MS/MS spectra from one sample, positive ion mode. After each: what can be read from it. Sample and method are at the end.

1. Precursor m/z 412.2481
98.0601:88.6 "C5H8NO+"
165.0910:33.8 "C10H13O2+"
189.0906:5.9 "C12H13O2+"
229.1460:8.1
351.1951:15.2 "C23H27O3+ (C2H7NO lost)"
353.1750:9.9 "C22H25O4+ (C3H9N lost)"
366.2447:8.9
394.2379:100.0 "C25H32NO3+ (H2O lost)"
395.2220:25.8 "C25H31O4+ (NH3 lost)"
412.2476:32.4 "C25H34NO4+ (precursor)"
Identity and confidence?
The ion is C25H34NO4+. It comes off at 3.7 min.

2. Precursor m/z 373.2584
81.0701:33.1 "C6H9+"
95.0856:38.8 "C7H11+"
107.0857:39.7 "C8H11+"
121.1013:35.1 "C9H13+"
125.0598:26.8 "C7H9O2+"
125.0962:29.6 "C8H13O+"
143.0705:56.9 "C7H11O3+"
143.1069:45.2 "C8H15O2+"
183.1016:100.0 "C10H15O3+ (C10H22O3 lost)"
373.2566:38.5 "C20H37O6+ (precursor)"
What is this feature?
Likely formula C20H36O6 ([M+H]+, ion C20H37O6+). It comes off at 3.8 min.
Ranked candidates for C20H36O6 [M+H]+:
- 0.08 CCC1OC(=O)C(C)C(O)C(C)C(O)C(C)CC(C)C(=O)CC(O)C1C
- 0.04 CCC1CC(O)C(C)C(=O)C(C)CC(C)C(O)C(C)C(O)C(C)C(=O)O1
- 0.03 CCC1OC(=O)C(C)C(O)C(C)C(O)CCC(C)C(=O)C(C)C(O)C1C
- 0.85 other

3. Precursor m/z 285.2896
86.0965:41.2 "C5H12N+ (C12H25NO lost)"
103.1229:4.7 "C5H15N2+ (C12H22O lost)"
109.1014:4.0 "C8H13+ (C9H24N2O lost)"
114.0915:14.2 "C6H12NO+ (C11H25N lost)"
131.1179:16.3 "C6H15N2O+ (C11H22 lost)"
156.0115:2.9
183.1745:4.5 "C12H23O+ (C5H14N2 lost)"
240.2321:89.9 "C15H30NO+ (C2H7N lost)"
268.2633:13.9 "C17H34NO+ (NH3 lost)"
285.2896:100.0 "C17H37N2O+ (precursor)"
Identity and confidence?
Likely formula C17H36N2O ([M+H]+, ion C17H37N2O+). It comes off at 4.0 min.

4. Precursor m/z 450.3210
76.0395:12.8 "C2H6NO2+"
135.1171:5.7 "C10H15+"
158.0814:10.6 "C7H12NO3+"
161.1323:6.9 "C12H17+"
175.1490:9.2 "C13H19+"
201.1638:12.2 "C15H21+"
215.1794:9.9 "C16H23+"
321.2580:19.9 "C24H33+ (C2H11NO5 lost)"
339.2682:23.4 "C24H35O+ (C2H9NO4 lost)"
414.3005:100.0 "C26H40NO3+ (2 H2O lost)"
Identity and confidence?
C26H43NO5, seen as [M+H]+. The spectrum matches Glycoursodeoxycholic acid, CC(CCC(=O)NCC(=O)O)C1CCC2C3C(O)CC4CC(O)CCC4(C)C3CCC12C (MSI level 2). Could also be glycodeoxycholic acid (CC(CCC(=O)NCC(=O)O)C1CCC2C3CCC4CC(O)CCC4(C)C3CC(O)C12C). It comes off at 4.0 min.

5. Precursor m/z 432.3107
76.0397:26.2 "C2H6NO2+"
119.0856:16.6 "C9H11+"
135.1171:13.0 "C10H15+"
158.0813:18.3 "C7H12NO3+ (piece *C(C)CCC(=O)NCC(=O)O)"
175.1484:15.4 "C13H19+"
201.1639:18.9 "C15H21+"
215.1789:15.2 "C16H23+"
321.2578:39.6 "C24H33+ (C2H9NO4 lost)"
339.2679:37.8 "C24H35O+ (C2H7NO3 lost)"
414.3007:100.0 "C26H40NO3+ (H2O lost)"
What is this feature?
[M+H-H2O]+ of Glycoursodeoxycholic acid (C26H43NO5); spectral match. C1C(O)CCC2(C)C1CC(O)C1C2CCC2(C)C(C(C)CCC(=O)NCC(=O)O)CCC12. It comes off at 4.0 min.

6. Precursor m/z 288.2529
83.0857:42.8 "C6H11+"
88.0759:8.8 "C4H10NO+"
100.1120:23.8 "C6H14N+ (C10H20O3 lost)"
102.0549:7.7 "C4H8NO2+ (C12H26O lost)"
106.0864:17.1 "C4H12NO2+ (C12H22O lost)"
116.0708:25.3 "C5H10NO2+ (C11H24O lost)"
118.1227:100.0 "C6H16NO+ (C10H18O2 lost)"
144.1020:11.1 "C7H14NO2+ (C9H20O lost)"
270.2424:52.8 "C16H32NO2+ (H2O lost)"
288.2533:86.8 "C16H34NO3+ (precursor)"
What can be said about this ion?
Likely formula C16H33NO3 ([M+H]+, ion C16H34NO3+). It comes off at 4.1 min.

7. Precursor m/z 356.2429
81.0700:19.2 "C6H9+"
209.1172:56.7 "C12H17O3+ (C7H17NO2 lost)"
237.1122:83.7
255.1225:20.0 "C13H19O5+ (C6H15N lost)"
276.2320:15.9 "C18H30NO+ (CH4O4 lost)"
277.2161:18.9 "C18H29O2+ (CH5NO3 lost)"
293.1746:20.4 "C17H25O4+ (C2H9NO lost)"
294.2426:100.0 "C18H32NO2+ (CH2O3 lost)"
311.1846:53.6 "C17H27O5+ (C2H7N lost)"
338.2349:17.7
What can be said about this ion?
Tentative composition C19H34NO5+. It comes off at 4.2 min.
Ranked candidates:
- 0.08 Dodecyl gallate, CCCCCCCCCCCCOC(=O)c1cc(O)c(O)c(O)c1 as [M+NH4]+
- 0.04 CCCCCC(O)C=CC=C(CCCCCCCC(=O)OC)[N+](=O)[O-] as [M+H]+
- 0.88 other

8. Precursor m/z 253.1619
95.0856:18.3 "C7H11+ (C8H14OS lost)"
105.0700:22.5 "C8H9+ (C7H16OS lost)"
107.0856:15.3 "C8H11+ (C7H14OS lost)"
119.0856:27.4 "C9H11+ (C6H14OS lost)"
121.1012:14.9 "C9H13+ (C6H12OS lost)"
133.1013:15.7 "C10H13+ (C5H12OS lost)"
147.1169:41.6 "C11H15+ (C4H10OS lost)"
161.1327:14.4 "C12H17+ (C3H8OS lost)"
203.1796:27.7 "C15H23+ (H2OS lost)"
253.1622:100.0 "C15H25OS+ (precursor)"
Identity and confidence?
Tentative composition C15H25OS+. It comes off at 4.4 min.

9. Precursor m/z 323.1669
93.0700:8.6 "C7H9+"
99.0804:28.4 "C6H11O+"
139.0213:15.8 "C7H7OS+ (C11H20O2 lost)"
157.0859:15.4 "C8H13O3+ (C10H14S lost)"
193.0681:20.2 "C11H13OS+ (C7H14O2 lost)"
195.0840:26.1 "C11H15OS+ (C7H12O2 lost)"
223.0790:100.0 "C12H15O2S+ (C6H12O lost)"
259.1505:24.5 "C17H23S+ (CH2O2 + H2O lost)"
277.1624:21.6 "C17H25OS+ (CH2O2 lost)"
305.1567:47.1 "C18H25O2S+ (H2O lost)"
Best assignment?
Tentative composition C18H27O3S+. It comes off at 4.5 min.

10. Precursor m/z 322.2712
81.0699:28.1 "C6H9+"
93.0700:12.4 "C7H9+"
95.0856:26.0 "C7H11+"
109.1013:20.6 "C8H13+"
121.1013:6.4 "C9H13+"
126.1277:7.1 "C8H16N+ (C10H21NaO2 lost)"
135.1168:7.2 "C10H15+ (C8H22NNaO2 lost)"
279.2318:22.4
304.2285:13.8
322.2726:100.0 "C18H37NNaO2+ (precursor)"
Which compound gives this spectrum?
Likely formula C18H37NO2 ([M+Na]+, ion C18H37NNaO2+). This ion alone may not settle the call. It comes off at 4.8 min.

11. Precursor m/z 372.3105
81.0700:4.8 "C6H9+"
82.0653:8.1 "C5H8N+"
95.0856:5.3 "C7H11+"
128.0705:7.1 "C6H10NO2+"
278.2839:21.0 "C19H36N+ (C2H6O4 lost)"
290.2839:14.3 "C20H36N+ (CH6O4 lost)"
308.2942:10.5 "C20H38NO+ (CH2O2 + H2O lost)"
324.2896:100.0 "C20H38NO2+ (CH4O2 lost)"
336.2896:24.8 "C21H38NO2+ (2 H2O lost)"
354.3004:82.9 "C21H40NO3+ (H2O lost)"
What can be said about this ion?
The ion is C21H42NO4+. It comes off at 4.9 min.

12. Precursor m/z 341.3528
81.0700:2.7
86.0965:73.9 "C5H12N+"
95.0855:3.4 "C7H11+"
103.1230:9.4 "C5H15N2+"
109.1012:1.9
239.2363:2.1
256.2638:1.7
323.1975:1.8
324.3259:23.5 "C21H42NO+ (NH3 lost)"
341.3528:100.0 "C21H45N2O+ (precursor)"
Best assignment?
Likely formula C21H44N2O ([M+H]+, ion C21H45N2O+). It comes off at 5.1 min.
Ranked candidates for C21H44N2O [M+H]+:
- 0.11 N-(5-aminopentyl)hexadecanamide, CCCCCCCCCCCCCCCC(=O)NCCCCCN (in silico)
- 0.89 other

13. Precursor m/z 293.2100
79.0536:16.8 "C6H7+"
105.0699:14.9 "C8H9+ (C10H20O3 lost)"
107.0491:36.6 "C7H7O+ (C11H22O2 lost)"
107.0855:27.6 "C8H11+ (C10H18O3 lost)"
119.0856:18.3 "C9H11+ (C9H18O3 lost)"
133.1012:18.6 "C10H13+ (C8H16O3 lost)"
147.1169:18.5 "C11H15+ (C7H14O3 lost)"
149.0962:45.3 "C10H13O+ (C8H16O2 lost)"
275.2003:100.0 "C18H27O2+ (H2O lost)"
293.2087:58.5 "C18H29O3+ (precursor)"
What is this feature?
[M+H-2H2O]+ of FA 18:2;O3, C18H32O5; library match, given at the level the spectrum supports. Only the carbons, unsaturation and extra oxygens of the chain are known. It comes off at 5.2 min.

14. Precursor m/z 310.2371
79.0544:17.7 "C6H7+"
81.0701:48.3 "C6H9+"
83.0857:18.7 "C6H11+"
94.0652:20.3 "C6H8N+"
97.1012:52.1 "C7H13+"
125.0961:45.0 "C8H13O+ (C10H19NO2 lost)"
140.1433:26.1 "C9H18N+ (C9H14O3 lost)"
150.1278:100.0 "C10H16N+ (C8H16O3 lost)"
250.2530:40.0
292.2270:85.9 "C18H30NO2+ (H2O lost)"
Which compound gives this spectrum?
The ion is C18H32NO3+. It comes off at 5.2 min.

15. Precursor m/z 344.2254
81.0700:4.8 "C6H9+"
99.0805:60.2 "C6H11O+"
105.0336:5.9 "C7H5O+"
163.0757:5.1 "C10H11O2+ (C8H23NOS lost)"
164.0790:6.3
281.1933:14.3 "C17H29OS+ (CH5NO2 lost)"
291.1775:6.3 "C18H27OS+ (2 H2O + NH3 lost)"
309.1879:100.0 "C18H29O2S+ (H2O + NH3 lost)"
327.1989:20.4 "C18H31O3S+ (NH3 lost)"
344.2251:19.6 "C18H34NO3S+ (precursor)"
Which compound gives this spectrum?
Tentative composition C18H34NO3S+. It comes off at 5.3 min.

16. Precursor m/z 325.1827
107.0854:18.8 "C8H11+"
125.0959:12.7 "C8H13O+"
135.0802:14.2 "C9H11O+ (C9H18O2S lost)"
153.0909:14.0 "C9H13O2+ (C9H16OS lost)"
167.0887:11.1 "C10H15S+ (C8H14O3 lost)"
171.1014:12.1 "C9H15O3+ (C9H14S lost)"
181.0679:100.0 "C10H13OS+ (C8H16O2 lost)"
261.1667:19.4 "C17H25S+ (CH2O2 + H2O lost)"
279.1771:13.2 "C17H27OS+ (CH2O2 lost)"
307.1718:54.2 "C18H27O2S+ (H2O lost)"
Best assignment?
The ion is C18H29O3S+. It comes off at 5.4 min.

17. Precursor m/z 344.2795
76.0396:100.0 "C2H6NO2+"
81.0701:16.1 "C6H9+"
83.0857:14.8 "C6H11+"
95.0857:16.0 "C7H11+"
97.1013:13.2 "C7H13+"
121.1011:19.5 "C9H13+"
135.1170:14.0 "C10H15+"
233.2259:10.5 "C17H29+ (C2H9NO4 lost)"
266.2767:12.9
326.2693:39.9 "C19H36NO3+ (H2O lost)"
Identity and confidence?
The ion is C19H38NO4+. Likely class: Carboxylic acids and derivatives. It comes off at 5.5 min.

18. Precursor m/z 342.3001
81.0701:5.7
93.0699:3.6
95.0856:8.2
109.1014:3.0
183.1381:2.6
252.2688:10.8 "C17H34N+ (C3H6O3 lost)"
264.2685:100.0 "C18H34N+ (C2H6O3 lost)"
279.2322:7.2
301.1411:5.6
306.2775:11.7
Which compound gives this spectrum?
Tentative: Cer 18:1;O2/2:0 (C20H39NO3, [M+H]+). Double-bond positions are not determined. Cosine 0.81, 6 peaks. It comes off at 5.5 min.

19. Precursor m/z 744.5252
95.0855:22.9 "C7H11+"
107.0855:29.6 "C8H11+"
125.0597:30.9 "C7H9O2+"
143.0703:100.0 "C7H11O3+"
183.1016:85.8 "C10H15O3+"
319.2267:25.3 "C20H31O3+"
337.2371:52.2 "C20H33O4+"
355.2480:74.4 "C20H35O5+"
373.2586:53.3 "C20H37O6+"
727.4990:25.5 "C40H71O11+ (NH3 lost)"
What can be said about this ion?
The ion is C40H74NO11+. It comes off at 6.0 min.

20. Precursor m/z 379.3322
81.0702:5.0 "C6H9+"
95.0855:2.6
109.1013:2.9
115.0867:100.0 "C5H11N2O+"
116.0709:9.3 "C5H10NO2+"
263.2009:2.8
334.3098:25.5 "C22H40NO+ (CH3NO lost)"
361.3230:2.2
362.3056:7.3 "C23H40NO2+ (NH3 lost)"
What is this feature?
Formula C23H42N2O2 ([M+H]+), rings plus double bonds: 4. No structure assigned. It comes off at 6.2 min.

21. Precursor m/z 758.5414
81.0700:27.6 "C6H9+"
95.0855:45.5 "C7H11+"
121.1011:51.7 "C9H13+"
125.0597:32.5 "C7H9O2+"
139.1117:28.4 "C9H15O+"
143.0703:100.0 "C7H11O3+"
183.1016:99.3 "C10H15O3+"
351.2530:34.2 "C21H35O4+"
369.2636:62.4 "C21H37O5+"
373.2585:61.8 "C20H37O6+"
Which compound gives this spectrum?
Likely formula C41H72O11 ([M+NH4]+, ion C41H76NO11+). It comes off at 6.3 min.

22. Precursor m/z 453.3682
86.0965:100.0 "C5H12N+"
89.0598:7.1
132.1019:21.8 "C6H14NO2+"
133.0860:4.8
143.1179:4.4 "C7H15N2O+"
239.1493:4.8
294.2789:10.2 "C19H36NO+ (C7H13NO3 lost)"
322.2744:3.7
336.3269:5.9 "C22H42NO+ (C4H7NO3 lost)"
350.3421:7.8 "C23H44NO+ (C3H5NO3 lost)"
What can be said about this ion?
Likely formula C26H48N2O4 ([M+H]+, ion C26H49N2O4+). It comes off at 6.4 min.

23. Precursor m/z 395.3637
81.0701:2.8
86.0966:100.0 "C5H12N+"
95.0855:3.6
109.1011:2.7
121.1012:2.5
123.1171:2.1
237.1315:4.6
290.2465:2.7
350.3418:10.7 "C23H44NO+ (CH3NO lost)"
377.2510:6.9
What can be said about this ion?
The ion is C24H47N2O2+. It comes off at 6.5 min.

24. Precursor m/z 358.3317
83.0857:38.1 "C6H11+"
95.0856:41.3 "C7H11+"
97.1013:53.7 "C7H13+"
109.1013:48.2 "C8H13+"
111.1169:56.5 "C8H15+"
113.0597:100.0 "C6H9O2+"
123.1169:25.1 "C9H15+"
277.2887:38.7 "C20H37+ (CH7NO3 lost)"
287.2730:40.2 "C21H35+ (H9NO3 lost)"
305.2836:59.3 "C21H37O+ (2 H2O + NH3 lost)"
Which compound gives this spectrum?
Likely formula C21H40O3 ([M+NH4]+, ion C21H44NO3+). It comes off at 6.6 min.

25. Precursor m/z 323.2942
81.0701:45.2 "C6H9+"
83.0857:57.6 "C6H11+"
95.0855:84.9 "C7H11+"
97.1012:57.3 "C7H13+"
109.1012:100.0 "C8H13+"
111.1167:34.8 "C8H15+"
113.0597:54.4 "C6H9O2+"
123.1168:55.4 "C9H15+"
277.2888:40.9 "C20H37+ (CH2O2 lost)"
287.2733:39.9 "C21H35+ (2 H2O lost)"
Identity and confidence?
The ion is C21H39O2+. It comes off at 6.6 min.

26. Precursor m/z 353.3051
85.1013:73.6 "C6H13+"
95.0855:61.9 "C7H11+"
99.0804:48.4 "C6H11O+"
109.1012:72.6 "C8H13+"
121.1012:65.1 "C9H13+"
125.0961:72.9 "C8H13O+"
171.1016:100.0 "C9H15O3+ (C13H26 lost)"
261.2575:58.2 "C19H33+ (C3H8O3 lost)"
307.2990:89.0 "C21H39O+ (CH2O2 lost)"
335.2942:66.6 "C22H39O2+ (H2O lost)"
What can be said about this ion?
The ion is C22H41O3+. It comes off at 6.6 min.

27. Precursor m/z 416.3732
99.0803:14.7 "C6H11O+"
119.0855:39.7 "C9H11+"
120.0889:24.0
125.0961:23.3 "C8H13O+"
171.1016:100.0 "C9H15O3+"
261.2578:19.1
279.2685:14.8
307.2986:25.3 "C21H39O+ (C3H11NO3 lost)"
335.2943:51.1 "C22H39O2+ (C2H11NO2 lost)"
353.3054:68.1 "C22H41O3+ (C2H9NO lost)"
Identity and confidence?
Likely formula C24H46O4 ([M+NH4]+, ion C24H50NO4+). It comes off at 6.6 min.

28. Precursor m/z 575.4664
81.0701:100.0 "C6H9+"
95.0855:80.9 "C7H11+"
109.1012:37.6 "C8H13+"
119.0856:27.2 "C9H11+"
121.1012:29.7 "C9H13+"
123.1168:40.7 "C9H15+"
147.1168:62.0 "C11H15+"
279.2317:46.5 "C18H31O2+"
557.4569:39.8 "C36H61O4+ (H2O lost)"
575.4693:51.6 "C36H63O5+ (precursor)"
Best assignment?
The ion is best explained as C36H63O5+. It comes off at 6.7 min.

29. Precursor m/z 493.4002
81.0699:9.3 "C6H9+"
86.0965:26.9 "C5H12N+"
95.0855:9.0 "C7H11+"
109.1011:6.0 "C8H13+"
116.0706:100.0 "C5H10NO2+"
121.1011:5.1 "C9H13+"
229.1555:8.8 "C11H21N2O3+"
334.3101:53.2 "C22H40NO+ (C7H13NO3 lost)"
362.3053:25.9 "C23H40NO2+ (C6H13NO2 lost)"
411.0911:4.7
Annotation?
Likely formula C29H52N2O4 ([M+H]+, ion C29H53N2O4+). It comes off at 6.7 min.

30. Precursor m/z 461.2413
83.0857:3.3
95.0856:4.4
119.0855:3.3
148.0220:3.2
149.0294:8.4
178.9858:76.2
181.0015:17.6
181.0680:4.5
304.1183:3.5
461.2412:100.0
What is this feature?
Unassigned. It comes off at 6.7 min.

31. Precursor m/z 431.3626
120.0808:12.2 "C8H10N+"
121.0843:4.5
166.0863:9.1 "C9H12NO2+"
167.0892:4.4
167.1180:100.0 "C9H15N2O+"
431.3634:56.8 "C27H47N2O2+ (precursor)"
Annotation?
The ion is C27H47N2O2+. It comes off at 6.7 min.

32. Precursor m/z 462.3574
81.0701:73.8 "C6H9+"
95.0855:49.1 "C7H11+"
97.1012:61.6 "C7H13+"
121.0648:49.3 "C8H9O+"
125.0961:67.2 "C8H13O+"
147.0804:54.4 "C10H11O+"
189.1122:59.0 "C9H17O4+"
203.1430:60.2 "C14H19O+"
231.1745:58.7 "C16H23O+"
277.2162:100.0 "C18H29O2+ (C10H19NO2 lost)"
Identity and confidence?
Formula C28H47NO4 ([M+H]+), rings plus double bonds: 6. No structure assigned. It comes off at 6.8 min.

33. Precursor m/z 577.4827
81.0700:100.0 "C6H9+"
95.0855:88.6 "C7H11+"
97.1013:47.4 "C7H13+"
109.1013:47.2 "C8H13+"
120.0809:46.5
121.1011:50.0 "C9H13+"
147.1168:98.9 "C11H15+"
165.1274:48.9 "C11H17O+"
559.4723:57.4 "C36H63O4+ (H2O lost)"
577.4841:84.9 "C36H65O5+ (precursor)"
Best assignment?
Precursor ion composition C36H65O5+; no structure assigned. It comes off at 6.8 min.

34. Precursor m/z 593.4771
81.0701:100.0 "C6H9+"
93.0699:28.6 "C7H9+"
95.0856:94.6 "C7H11+"
97.1012:29.5 "C7H13+"
109.1014:45.6 "C8H13+"
121.1014:34.8 "C9H13+"
123.1169:36.9 "C9H15+"
279.2316:44.8 "C18H31O2+"
557.4559:74.9 "C36H61O4+ (2 H2O lost)"
575.4664:34.9 "C36H63O5+ (H2O lost)"
Identity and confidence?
Tentative composition C36H65O6+. It comes off at 6.8 min.

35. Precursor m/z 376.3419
81.0699:21.1 "C6H9+"
84.0809:23.1
85.1011:11.0 "C6H13+"
95.0855:31.8 "C7H11+"
97.1012:9.3 "C7H13+"
109.1011:20.9 "C8H13+"
123.1168:11.5 "C9H15+"
267.2671:10.3 "C18H35O+ (C3H11NO3 lost)"
341.3050:100.0 "C21H41O3+ (H2O + NH3 lost)"
358.3527:6.6
Best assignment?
The ion is C21H46NO4+. It comes off at 6.9 min.

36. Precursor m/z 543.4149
86.0965:98.0 "C5H12N+"
120.0808:100.0 "C8H10N+"
132.1019:2.9
166.0863:9.8 "C9H12NO2+"
350.3420:13.3 "C23H44NO+ (C10H11NO3 lost)"
378.3369:3.4
384.3262:7.5 "C26H42NO+ (C7H13NO3 lost)"
412.3192:2.2
Identity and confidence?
Likely formula C33H54N2O4 ([M+H]+, ion C33H55N2O4+). It comes off at 6.9 min.
Ranked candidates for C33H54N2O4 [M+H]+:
- 0.07 CCCCCCCCC=CCCCCCCCC(=O)NC(CC(C)C)C(=O)NC(Cc1ccccc1)C(=O)O (in silico)
- 0.05 CCCCCCCCC=CCCCCCCCC(=O)NC(C(=O)NC(Cc1ccccc1)C(=O)O)C(C)CC (in silico)
- 0.88 other

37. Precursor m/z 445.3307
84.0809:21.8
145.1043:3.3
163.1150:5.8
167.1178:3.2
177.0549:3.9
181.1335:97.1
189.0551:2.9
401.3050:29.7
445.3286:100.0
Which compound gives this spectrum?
Unassigned. It comes off at 6.9 min.

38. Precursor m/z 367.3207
85.1012:64.7 "C6H13+"
95.0855:74.2 "C7H11+"
97.0648:44.9 "C6H9O+"
107.0855:86.1 "C8H11+"
109.1012:45.1 "C8H13+"
153.0910:50.7 "C9H13O2+"
157.0860:100.0 "C8H13O3+"
321.3150:52.4 "C22H41O+ (CH2O2 lost)"
349.3101:46.8 "C23H41O2+ (H2O lost)"
367.3219:50.1 "C23H43O3+ (precursor)"
What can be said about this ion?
The ion is C23H43O3+. It comes off at 6.9 min.

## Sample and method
Source: Homo sapiens
Mass spectrometer: Q Exactive
Study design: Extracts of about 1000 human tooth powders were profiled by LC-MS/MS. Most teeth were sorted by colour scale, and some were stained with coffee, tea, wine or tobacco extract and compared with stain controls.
Clinical group: no disease reported
Material: tooth powder
Extract: methanol-water (1:1)
Method: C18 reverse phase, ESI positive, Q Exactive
Study: phase2 1000 teeth
Keywords: Teeth, Stains
